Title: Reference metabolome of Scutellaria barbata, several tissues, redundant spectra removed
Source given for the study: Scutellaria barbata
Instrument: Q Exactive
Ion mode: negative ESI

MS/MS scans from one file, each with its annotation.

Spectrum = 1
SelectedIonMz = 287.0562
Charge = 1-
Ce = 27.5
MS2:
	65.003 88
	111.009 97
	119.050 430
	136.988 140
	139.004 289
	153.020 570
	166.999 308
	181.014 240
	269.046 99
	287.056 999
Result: The ion is C15H11O6-.
Fragment ions: 287.056: precursor; 269.046: C15H9O5-; 181.014: C8H5O5-; 153.020: C7H5O4-; 119.050: C8H7O-; 111.009: C5H3O3-; 65.003: C4HO-

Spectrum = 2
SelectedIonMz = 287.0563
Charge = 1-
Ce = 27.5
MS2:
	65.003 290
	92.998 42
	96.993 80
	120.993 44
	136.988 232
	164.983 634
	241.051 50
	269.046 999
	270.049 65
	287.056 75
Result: The ion is C15H11O6-.
Fragment ions: 287.056: precursor; 269.046: C15H9O5-; 241.051: C14H9O4-; 96.993: C4HO3-; 65.003: C4HO-

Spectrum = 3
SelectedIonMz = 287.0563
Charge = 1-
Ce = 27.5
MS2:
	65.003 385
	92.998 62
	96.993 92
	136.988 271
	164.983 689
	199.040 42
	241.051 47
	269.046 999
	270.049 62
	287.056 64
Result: The ion is C15H11O6-.
Fragment ions: 287.056: precursor; 269.046: C15H9O5-; 241.051: C14H9O4-; 199.040: C12H7O3-; 96.993: C4HO3-; 65.003: C4HO-

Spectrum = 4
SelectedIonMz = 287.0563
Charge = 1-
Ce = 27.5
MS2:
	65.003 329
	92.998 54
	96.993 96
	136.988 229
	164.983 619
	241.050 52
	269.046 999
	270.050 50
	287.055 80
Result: The ion is C15H11O6-.
Fragment ions: 287.055: precursor; 269.046: C15H9O5-; 241.050: C14H9O4-; 96.993: C4HO3-; 65.003: C4HO-

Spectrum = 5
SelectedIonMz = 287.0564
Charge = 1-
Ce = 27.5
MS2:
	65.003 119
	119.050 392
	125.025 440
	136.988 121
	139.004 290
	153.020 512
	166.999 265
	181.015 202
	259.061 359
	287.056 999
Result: The ion is C15H11O6-.
Fragment ions: 287.056: precursor; 259.061: C14H11O5-; 181.015: C8H5O5-; 153.020: C7H5O4-; 125.025: C6H5O3-; 119.050: C8H7O-; 65.003: C4HO-

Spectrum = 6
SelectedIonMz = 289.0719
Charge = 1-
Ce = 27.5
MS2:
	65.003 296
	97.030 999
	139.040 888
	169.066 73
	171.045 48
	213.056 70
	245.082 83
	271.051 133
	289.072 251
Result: The ion is C15H13O6-.
Fragment ions: 289.072: precursor; 245.082: C14H13O4-; 213.056: C13H9O3-; 171.045: C11H7O2-; 169.066: C12H9O-; 139.040: C7H7O3-; 97.030: C5H5O2-; 65.003: C4HO-

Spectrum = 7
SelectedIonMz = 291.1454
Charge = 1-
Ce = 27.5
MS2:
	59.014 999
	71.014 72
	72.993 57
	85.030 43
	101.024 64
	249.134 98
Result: Likely formula C13H24O7 ([M-H]-, ion C13H23O7-). Likely class: Fatty Acyls.
Fragment ions: 249.134: C11H21O6-; 101.024: C4H5O3-; 85.030: C4H5O2-; 72.993: C2HO3-; 71.014: C3H3O2-; 59.014: C2H3O2-

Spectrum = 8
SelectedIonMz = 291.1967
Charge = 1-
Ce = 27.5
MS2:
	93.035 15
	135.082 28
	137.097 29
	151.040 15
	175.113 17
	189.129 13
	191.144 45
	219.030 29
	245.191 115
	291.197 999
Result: The ion is C18H27O3-.
Fragment ions: 291.197: precursor; 245.191: C17H25O-; 191.144: C13H19O-; 189.129: C13H17O-; 175.113: C12H15O-; 151.040: C8H7O3-; 137.097: C9H13O-; 135.082: C9H11O-; 93.035: C6H5O-

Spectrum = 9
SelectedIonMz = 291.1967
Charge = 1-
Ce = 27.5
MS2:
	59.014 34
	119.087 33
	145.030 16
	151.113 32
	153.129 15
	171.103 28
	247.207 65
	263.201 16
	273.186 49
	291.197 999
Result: The ion is C18H27O3-.
Fragment ions: 291.197: precursor; 273.186: C18H25O2-; 263.201: C17H27O2-; 247.207: C17H27O-; 171.103: C9H15O3-; 153.129: C10H17O-; 151.113: C10H15O-; 145.030: C9H5O2-; 119.087: C9H11-; 59.014: C2H3O2-

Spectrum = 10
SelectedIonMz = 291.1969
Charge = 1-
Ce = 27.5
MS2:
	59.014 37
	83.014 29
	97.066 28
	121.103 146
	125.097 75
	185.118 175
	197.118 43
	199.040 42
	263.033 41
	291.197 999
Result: The ion is C18H27O3-. Likely class: Fatty Acyls.
Fragment ions: 291.197: precursor; 197.118: C11H17O3-; 185.118: C10H17O3-; 125.097: C8H13O-; 121.103: C9H13-; 97.066: C6H9O-; 83.014: C4H3O2-; 59.014: C2H3O2-

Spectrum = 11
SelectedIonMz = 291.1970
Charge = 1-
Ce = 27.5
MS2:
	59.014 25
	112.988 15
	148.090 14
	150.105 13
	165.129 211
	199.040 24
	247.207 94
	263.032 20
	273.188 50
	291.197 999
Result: The ion is C18H27O3-.
Fragment ions: 291.197: precursor; 247.207: C17H27O-; 165.129: C11H17O-; 59.014: C2H3O2-

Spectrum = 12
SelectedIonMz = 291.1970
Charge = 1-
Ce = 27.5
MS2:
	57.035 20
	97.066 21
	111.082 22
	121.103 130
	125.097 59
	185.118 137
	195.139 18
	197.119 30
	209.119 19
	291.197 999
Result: The ion is C18H27O3-. Likely class: Fatty Acyls.
Fragment ions: 291.197: precursor; 209.119: C12H17O3-; 197.119: C11H17O3-; 195.139: C12H19O2-; 185.118: C10H17O3-; 125.097: C8H13O-; 121.103: C9H13-; 111.082: C7H11O-; 97.066: C6H9O-; 57.035: C3H5O-
